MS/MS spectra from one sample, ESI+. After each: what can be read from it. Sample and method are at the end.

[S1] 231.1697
(55.0546 4)[C4H7+]  (72.0808 99)[C4H10N+]  (86.0963 100)[C5H12N+]  (116.0705 5)[C5H10NO2+]  (132.1017 8)[C6H14NO2+ loss of C5H9NO]
Result: [M+H]+, C11H22N2O3, C(C)(CC)C(NC(=O)C(N)C(C)C)C(=O)O, ValylIsoleucine [level 2] The isomer Leucylvaline (CC(C)CC(N)C(=O)NC(C(=O)O)C(C)C) fits about as well. Belongs to Organic acids and derivatives > Carboxylic acids and derivatives. Elutes at 157 s.

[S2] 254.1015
(55.0545 29)[C4H7+]  (59.0494 5)[C3H7O+]  (69.0335 10)[C4H5O+]  (83.0490 15)[C5H7O+]  (101.0596 100)[C5H9O2+]  (136.0395 8)[C7H6NO2+]
(140.0341 27)[C6H6NO3+]  (154.0497 80)[C7H8NO3+]  (166.0498 8)[C8H8NO3+ loss of C4H8O2]  (192.0653 7)[C10H10NO3+ loss of C2H6O2]  (208.0966 7)[C11H14NO3+ loss of CH2O2]  (218.0809 83)[C12H12NO3+ loss of 2 H2O]
(236.0914 54)[C12H14NO4+ loss of H2O]  (254.1019 27)[C12H16NO5+ (precursor)]
Result: Likely formula C12H15NO5 ([M+H]+, ion C12H16NO5+). Elutes at 157 s.

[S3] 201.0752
(81.0699 11)[C6H9+]  (91.0541 10)[C7H7+]  (109.0647 24)[C7H9O+ loss of C2H4O4]  (127.0753 86)[C7H11O2+ loss of C2H2O3]  (128.9508 12)  (137.0597 42)[C8H9O2+ loss of CH2O2 + H2O]
(139.0390 27)[C7H7O3+ loss of C2H6O2]  (146.9612 6)  (149.0117 6)  (155.0703 25)[C8H11O3+ loss of CH2O2]  (155.9748 6)  (165.0546 36)[C9H9O3+ loss of 2 H2O]
(177.9569 8)  (183.0651 100)[C9H11O4+ loss of H2O]
Result: Likely formula C9H12O5 ([M+H]+, ion C9H13O5+). Elutes at 158 s.

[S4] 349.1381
(148.0392 52)[C8H6NO2+]  (166.0861 23)[C9H12NO2+]  (174.0548 14)[C10H8NO2+]  (224.0921 8)[C11H14NO4+]  (242.1023 9)[C11H16NO5+]  (249.0901 7)
(263.1381 13)[C14H19N2O3+ loss of C3H2O3]  (273.1230 59)[C15H17N2O3+ loss of C2H4O3]  (291.1335 100)[C15H19N2O4+ loss of C2H2O2]  (295.0956 25)  (303.1336 11)[C16H19N2O4+ loss of CH2O2]  (313.1115 15)
(331.1269 22)  (349.1389 47)[C17H21N2O6+ (precursor)]
Result: Ion formula probably C17H21N2O6+. Elutes at 159 s.

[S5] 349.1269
(239.0699 11)[C15H11O3+]  (241.0854 10)[C15H13O3+]  (249.0906 28)[C17H13O2+]  (253.0855 26)[C16H13O3+ loss of C2H8O4]  (257.0804 11)[C15H13O4+ loss of C3H8O3]  (267.1011 28)[C17H15O3+ loss of CH6O4]
(271.0960 19)[C16H15O4+ loss of C2H6O3]  (275.0909 13)[C15H15O5+ loss of C3H6O2]  (277.0854 15)[C18H13O3+ loss of H8O4]  (285.1115 11)[C17H17O4+ loss of CH2O2 + H2O]  (289.1067 13)[C16H17O5+ loss of C2H4O2]  (295.0959 100)[C18H15O4+ loss of 3 H2O]
(313.1064 61)[C18H17O5+ loss of 2 H2O]  (331.1170 44)[C18H19O6+ loss of H2O]
Result: Ion formula C18H21O7+; adduct and structure open. Elutes at 163 s.

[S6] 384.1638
(239.0698 4)[C15H11O3+]  (249.0908 12)[C17H13O2+]  (253.0856 17)[C16H13O3+]  (257.0806 5)[C15H13O4+]  (267.1013 12)[C17H15O3+]  (271.0962 13)[C16H15O4+]
(275.0907 7)[C15H15O5+]  (277.0858 6)  (285.1116 7)[C17H17O4+ loss of CH9NO4]  (295.0961 85)[C18H15O4+ loss of H11NO4]  (313.1066 76)[C18H17O5+ loss of H9NO3]  (331.1171 100)[C18H19O6+ loss of 2 H2O + NH3]
(349.1276 9)[C18H21O7+ loss of H2O + NH3]
Result: Likely formula C18H22O8 ([M+NH4]+, ion C18H26NO8+). Elutes at 163 s.
Chance of each structure for C18H22O8 [M+NH4]+: 3-[2,3,4-tris(2-carboxyethyl)phenyl]propanoic acid, O=C(O)CCc1ccc(CCC(=O)O)c(CCC(=O)O)c1CCC(=O)O 0.07 | OCc1c(-c2c(CO)c(CO)c(CO)c(CO)c2CO)ccc(O)c1O 0.04 | something else 0.89

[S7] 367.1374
(231.0809 7)[C17H11O+]  (239.0698 6)[C15H11O3+]  (249.0908 32)[C17H13O2+]  (253.0860 36)[C16H13O3+]  (257.0819 21)  (267.1002 22)
(271.0960 33)[C16H15O4+ loss of C2H8O4]  (275.0919 16)[C15H15O5+ loss of C3H8O3]  (277.0850 13)[C18H13O3+ loss of H10O5]  (285.1128 12)[C17H17O4+ loss of CH6O4]  (293.1031 4)  (295.0961 100)[C18H15O4+ loss of H8O4]
(313.1067 59)[C18H17O5+ loss of 3 H2O]  (331.1184 36)[C18H19O6+ loss of 2 H2O]
Result: Likely formula C18H22O8 ([M+H]+, ion C18H23O8+). Elutes at 164 s.
Chance of each structure for C18H22O8 [M+H]+: 3-[2,3,4-tris(2-carboxyethyl)phenyl]propanoic acid, O=C(O)CCc1ccc(CCC(=O)O)c(CCC(=O)O)c1CCC(=O)O 0.07 | OCc1c(-c2c(CO)c(CO)c(CO)c(CO)c2CO)ccc(O)c1O 0.04 | something else 0.89

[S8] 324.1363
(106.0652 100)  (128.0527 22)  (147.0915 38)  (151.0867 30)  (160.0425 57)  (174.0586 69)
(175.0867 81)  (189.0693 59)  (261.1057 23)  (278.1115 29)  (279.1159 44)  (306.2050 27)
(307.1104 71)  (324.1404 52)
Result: No confident match or formula. Elutes at 164 s.

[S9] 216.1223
(74.0600 4)[C3H8NO+]  (99.0440 14)[C5H7O2+]  (100.0756 22)[C5H10NO+]  (101.0597 5)[C5H9O2+]  (118.0862 4)[C5H12NO2+ loss of C5H6O2]  (142.0862 16)[C7H12NO2+ loss of C3H6O2]
(156.1019 100)[C8H14NO2+ loss of C2H4O2]  (174.1124 53)[C8H16NO3+ loss of C2H2O]  (198.1125 6)[C10H16NO3+ loss of H2O]  (216.1229 12)[C10H18NO4+ (precursor)]
Result: Ion formula C10H18NO4+; adduct and structure open. Elutes at 164 s.

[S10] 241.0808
(87.0440 9)[C4H7O2+]  (126.0549 4)[C6H8NO2+]  (138.0185 8)[C6H4NO3+]  (223.0713 45)[C10H11N2O4+ loss of H2O]  (224.0551 100)[C10H10NO5+ loss of NH3]  (241.0843 5)[C10H13N2O5+ (precursor)]
Result: Likely formula C10H12N2O5 ([M+H]+, ion C10H13N2O5+). Elutes at 165 s.

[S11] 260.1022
(113.0707 5)[C5H9N2O+]  (120.0444 34)[C7H6NO+]  (132.0441 6)[C8H6NO+]  (141.0657 100)[C6H9N2O2+]  (149.0118 6)  (158.0600 5)[C10H8NO+]
(214.0526 6)  (217.0966 4)[C12H13N2O2+ loss of HNCO]  (232.1078 60)[C12H14N3O2+ loss of CO]  (260.1022 92)[C13H14N3O3+ (precursor)]
Result: Ion formula probably C13H14N3O3+. Elutes at 165 s.

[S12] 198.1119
(55.0546 10)[C4H7+]  (98.0600 100)[C5H8NO+]  (101.0597 21)[C5H9O2+ loss of C5H7NO]  (113.9636 6)  (115.9641 8)  (124.0393 17)[C6H6NO2+ loss of C4H10O]
(125.0023 7)  (152.1069 51)[C9H14NO+ loss of CH2O2]  (156.0653 10)[C7H10NO3+ loss of C3H6]  (166.0499 16)  (180.0659 7)  (180.1017 56)[C10H14NO2+ loss of H2O]
(184.0604 15)  (198.1122 58)[C10H16NO3+ (precursor)]
Result: Ion formula C10H16NO3+; adduct and structure open. Elutes at 166 s.
Chance of each structure for C10H15NO3 [M+H]+: 5-(pent-4-ynoylamino)pentanoic acid, C#CCCC(=O)NCCCCC(=O)O 0.24 | something else 0.76

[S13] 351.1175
(273.0863 4)[C14H13N2O4+ loss of C2H6O3]  (315.0969 22)[C16H15N2O5+ loss of 2 H2O]  (333.1076 100)[C16H17N2O6+ loss of H2O]  (351.1178 22)[C16H19N2O7+ (precursor)]
Result: Ion formula C16H19N2O7+; adduct and structure open. Elutes at 170 s.

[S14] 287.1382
(69.0699 5)[C5H9+]  (94.0649 5)[C6H8N+]  (116.0707 6)[C5H10NO2+]  (122.0600 40)[C7H8NO+]  (140.0705 100)[C7H10NO2+]  (146.0600 26)[C9H8NO+]
(147.0679 19)[C9H9NO+•]  (148.0757 72)[C9H10NO+]  (226.1237 5)  (242.1176 28)[C15H16NO2+ loss of CH3NO]  (243.1494 25)[C15H19N2O+ loss of CO2]  (269.1280 20)[C16H17N2O2+ loss of H2O]
(270.1120 28)[C16H16NO3+ loss of NH3]  (287.1396 11)[C16H19N2O3+ (precursor)]
Result: Ion formula C16H19N2O3+; adduct and structure open. Elutes at 171 s.

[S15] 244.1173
(82.0651 8)[C5H8N+]  (99.0440 15)[C5H7O2+]  (100.0756 62)[C5H10NO+]  (101.0597 5)[C5H9O2+]  (127.0389 6)[C6H7O3+]  (138.0913 10)[C8H12NO+]
(166.0863 100)[C9H12NO2+ loss of C2H6O3]  (184.1331 7)  (194.0811 16)[C10H12NO3+ loss of CH6O2]  (196.0968 7)[C10H14NO3+ loss of CH4O2]  (208.0966 17)[C11H14NO3+ loss of 2 H2O]  (212.0917 4)[C10H14NO4+ loss of CH4O]
(226.1072 5)[C11H16NO4+ loss of H2O]
Result: Ion formula C11H18NO5+; adduct and structure open. Elutes at 172 s.

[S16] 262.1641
(88.0393 9)[C3H6NO2+]  (166.1225 5)[C10H16NO+ loss of C2H8O4]  (182.1540 13)[C11H20NO+ loss of CH4O4]  (184.1332 100)[C10H18NO2+ loss of C2H6O3]  (188.0705 8)  (191.1067 4)[C12H15O2+ loss of H9NO3]
(202.1436 9)[C10H20NO3+ loss of C2H4O2]  (208.1330 6)[C12H18NO2+ loss of 3 H2O]  (226.1436 22)[C12H20NO3+ loss of 2 H2O]  (244.1536 5)[C12H22NO4+ loss of H2O]  (262.1647 15)[C12H24NO5+ (precursor)]
Result: Ion formula C12H24NO5+; adduct and structure open. Elutes at 173 s.

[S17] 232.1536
(105.9630 6)  (109.1011 4)[C8H13+]  (126.0912 9)[C7H12NO+]  (133.1008 4)[C10H13+ loss of CH9NO4]  (149.9528 4)  (151.9767 5)
(154.1226 20)[C9H16NO+ loss of C2H6O3]  (172.0974 5)[C8H14NO3+ loss of C3H8O]  (172.1331 100)[C9H18NO2+ loss of C2H4O2]  (190.1072 9)[C8H16NO4+ loss of C3H6]  (196.1329 8)[C11H18NO2+ loss of 2 H2O]  (214.1793 4)
(232.1540 21)[C11H22NO4+ (precursor)]
Result: Ion formula C11H22NO4+; adduct and structure open. Elutes at 173 s.

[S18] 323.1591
(124.0757 5)[C7H10NO+]  (136.0757 32)[C8H10NO+]  (142.0863 17)[C7H12NO2+]  (152.0705 7)[C8H10NO2+]  (154.0862 100)[C8H12NO2+]  (164.0705 89)[C9H10NO2+]
(182.0812 28)[C9H12NO3+]  (260.0907 5)[C14H14NO4+ loss of C2H9NO]  (287.1016 7)  (305.1134 22)  (323.1579 6)[C16H23N2O5+ (precursor)]
Result: Ion formula C16H23N2O5+; adduct and structure open. Elutes at 174 s.

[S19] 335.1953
(121.1013 12)[C9H13+]  (127.0500 4)[C5H7N2O2+]  (167.1067 94)[C10H15O2+]  (209.1534 7)[C13H21O2+]  (235.1073 4)[C12H15N2O3+]  (289.1911 10)[C17H25N2O2+ loss of CH2O2]
(335.1961 100)[C18H27N2O4+ (precursor)]
Result: Ion formula C18H27N2O4+; adduct and structure open. Elutes at 174 s.

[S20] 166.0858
(84.9596 9)  (95.0855 11)[C7H11+ loss of C2HNO2]  (102.0219 9)  (120.0808 6)[C8H10N+ loss of CH2O2]  (138.0912 90)[C8H12NO+ loss of CO]  (166.0862 100)[C9H12NO2+ (precursor)]
Result: Ion formula C9H12NO2+; adduct and structure open. Elutes at 177 s.

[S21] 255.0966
(138.0184 4)[C6H4NO3+]  (219.0763 5)[C11H11N2O3+ loss of 2 H2O]  (220.0602 5)[C11H10NO4+ loss of H2O + NH3]  (237.0867 33)[C11H13N2O4+ loss of H2O]  (238.0706 100)[C11H12NO5+ loss of NH3]
Result: Ion formula C11H15N2O5+; adduct and structure open. Elutes at 177 s.

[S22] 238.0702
(55.0545 34)[C4H7+]  (59.0494 6)[C3H7O+]  (83.0491 20)[C5H7O+]  (101.0596 77)[C5H9O2+]  (137.0345 10)  (138.0185 82)[C6H4NO3+]
(156.0291 17)[C6H6NO4+ loss of C5H6O]  (176.0706 11)[C10H10NO2+ loss of CH2O3]  (177.9921 15)  (194.0811 14)[C10H12NO3+ loss of CO2]  (197.1288 5)  (219.0764 15)
(220.0599 20)[C11H10NO4+ loss of H2O]  (238.0705 100)[C11H12NO5+ (precursor)]
Result: Ion formula probably C11H12NO5+. May be an in-source fragment of S21. Elutes at 177 s.

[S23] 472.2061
(180.1018 17)[C10H14NO2+]  (208.0967 83)[C11H14NO3+]  (265.1180 100)[C13H17N2O4+]  (289.1179 6)[C15H17N2O4+]  (317.1137 6)[C16H17N2O5+]  (454.1969 6)[C24H28N3O6+ loss of H2O]
(472.2087 4)[C24H30N3O7+ (precursor)]
Result: Ion formula C24H30N3O7+; adduct and structure open. Elutes at 178 s.

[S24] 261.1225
(98.0600 100)[C5H8NO+]  (113.0597 9)[C6H9O2+]  (116.0706 17)[C5H10NO2+]  (126.0549 52)[C6H8NO2+]  (149.0123 7)  (152.0705 20)[C8H10NO2+]
(180.0656 36)[C9H10NO3+ loss of C5H7N]  (181.0686 10)  (186.9858 5)  (188.0708 6)[C11H10NO2+ loss of C3H7NO]  (198.0758 41)  (199.0791 11)
(243.1129 20)[C14H15N2O2+ loss of H2O]  (261.1265 20)
Result: Ion formula C14H17N2O3+; adduct and structure open. Elutes at 179 s.

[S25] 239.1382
(89.0595 6)  (101.0599 4)[C5H9O2+]  (175.1230 16)[C11H15N2+ loss of CH2O2 + H2O]  (177.9924 10)  (192.0370 4)  (221.1284 100)[C12H17N2O2+ loss of H2O]
(239.1391 12)[C12H19N2O3+ (precursor)]
Result: Ion formula C12H19N2O3+; adduct and structure open. Elutes at 180 s.

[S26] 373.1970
(86.0348 4)  (141.0770 4)[C5H9N4O+]  (164.1070 8)[C10H14NO+]  (182.1036 49)[C7H12N5O+]  (210.0983 7)[C8H12N5O2+]  (217.1340 3)[C13H17N2O+]
(245.1283 75)[C14H17N2O2+]  (260.1754 5)[C15H22N3O+]  (331.1760 48)[C17H23N4O3+ loss of CH2N2]  (355.1867 6)[C18H23N6O2+ loss of H2O]  (373.1980 100)[C18H25N6O3+ (precursor)]
Result: Formula C18H24N6O3 ([M+H]+), rings plus double bonds: 10. No structure assigned. Elutes at 180 s.

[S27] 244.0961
(96.0443 75)[C5H6NO+]  (103.0541 27)[C8H7+]  (107.0491 22)[C7H7O+]  (131.0491 70)[C9H7O+]  (149.0598 13)[C9H9O2+ loss of C5H5NO]  (244.0966 100)[C14H14NO3+ (precursor)]
Result: Ion formula C14H14NO3+; adduct and structure open. Class: Phenylpropanoic acids. Elutes at 183 s.
Chance of each structure for C14H14NO3 [M]+: 2-(3-hydroxypyridin-1-ium-1-yl)-3-phenylpropanoate, O=C(O)C(Cc1ccccc1)[n+]1cccc(O)c1 0.30 | something else 0.70

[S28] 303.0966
(74.0237 26)[C2H4NO2+]  (156.0808 12)[C11H10N+]  (202.0861 100)[C12H12NO2+]  (257.0919 24)[C14H13N2O3+ loss of CH2O2]  (303.0971 9)[C15H15N2O5+ (precursor)]
Result: Ion formula probably C15H15N2O5+. Elutes at 183 s.

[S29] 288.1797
(86.0601 21)[C4H8NO+]  (87.0439 15)[C4H7O2+]  (98.0600 57)[C5H8NO+]  (126.0549 34)[C6H8NO2+]  (140.0705 13)[C7H10NO2+]  (149.0961 23)[C10H13O+]
(184.1334 15)[C10H18NO2+]  (206.1536 12)[C13H20NO+ loss of CH6O4]  (215.1176 12)  (224.1643 18)[C13H22NO2+ loss of CH2O2 + H2O]  (228.1591 36)[C12H22NO3+ loss of C2H4O2]  (234.1488 16)[C14H20NO2+ loss of 3 H2O]
(252.1592 100)[C14H22NO3+ loss of 2 H2O]  (288.1801 84)[C14H26NO5+ (precursor)]
Result: Ion formula C14H26NO5+; adduct and structure open. Elutes at 183 s.

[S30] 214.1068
(114.0549 18)[C5H8NO2+]  (131.0015 15)  (131.9298 35)  (140.0703 7)[C7H10NO2+ loss of C3H6O2]  (149.0121 30)  (149.9404 62)
(150.0913 78)[C9H12NO+ loss of CH2O2 + H2O]  (152.0705 42)[C8H10NO2+ loss of C2H6O2]  (164.0704 13)[C9H10NO2+ loss of CH6O2]  (168.0807 7)  (168.1017 32)[C9H14NO2+ loss of CH2O2]  (172.9561 6)
(196.0967 100)[C10H14NO3+ loss of H2O]  (214.1072 12)[C10H16NO4+ (precursor)]
Result: Likely formula C10H15NO4 ([M+H]+, ion C10H16NO4+). Elutes at 184 s.

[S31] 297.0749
(143.0492 11)[C10H7O+]  (144.0568 24)[C10H8O+•]  (149.0122 6)  (207.0808 12)[C15H11O+ loss of C2H2O4]  (225.0915 9)[C15H13O2+ loss of C2O3]  (235.0753 48)[C16H11O2+ loss of CH2O3]
(253.0857 66)[C16H13O3+ loss of CO2]  (279.0651 100)[C17H11O4+ loss of H2O]  (297.0763 6)[C17H13O5+ (precursor)]
Result: Likely formula C17H12O5 ([M+H]+, ion C17H13O5+). Class: Naphthalenes. Elutes at 184 s.

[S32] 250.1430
(173.0961 100)[C12H13O+ loss of C2H7NO2]  (187.1116 12)[C13H15O+ loss of CH5NO2]  (215.1065 53)[C14H15O2+ loss of H2O + NH3]  (233.1168 42)[C14H17O3+ loss of NH3]  (250.1435 66)[C14H20NO3+ (precursor)]
Result: Ion formula C14H20NO3+; adduct and structure open. Elutes at 184 s.

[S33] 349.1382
(140.0703 8)[C7H10NO2+]  (208.0756 13)[C14H10NO+]  (230.1177 11)[C14H16NO2+]  (243.0777 9)  (254.0810 60)[C15H12NO3+ loss of C2H9NO3]  (257.0905 6)
(271.1087 9)  (285.1230 13)[C16H17N2O3+ loss of CH2O2 + H2O]  (286.1068 9)[C16H16NO4+ loss of CH5NO2]  (289.1166 10)  (303.1285 6)  (313.1179 16)[C17H17N2O4+ loss of 2 H2O]
(331.1284 100)[C17H19N2O5+ loss of H2O]  (349.1383 46)[C17H21N2O6+ (precursor)]
Result: Likely formula C17H20N2O6 ([M+H]+, ion C17H21N2O6+). Elutes at 185 s.

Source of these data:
Sample origin: Ovis aries
Mass spectrometer: Q Exactive
This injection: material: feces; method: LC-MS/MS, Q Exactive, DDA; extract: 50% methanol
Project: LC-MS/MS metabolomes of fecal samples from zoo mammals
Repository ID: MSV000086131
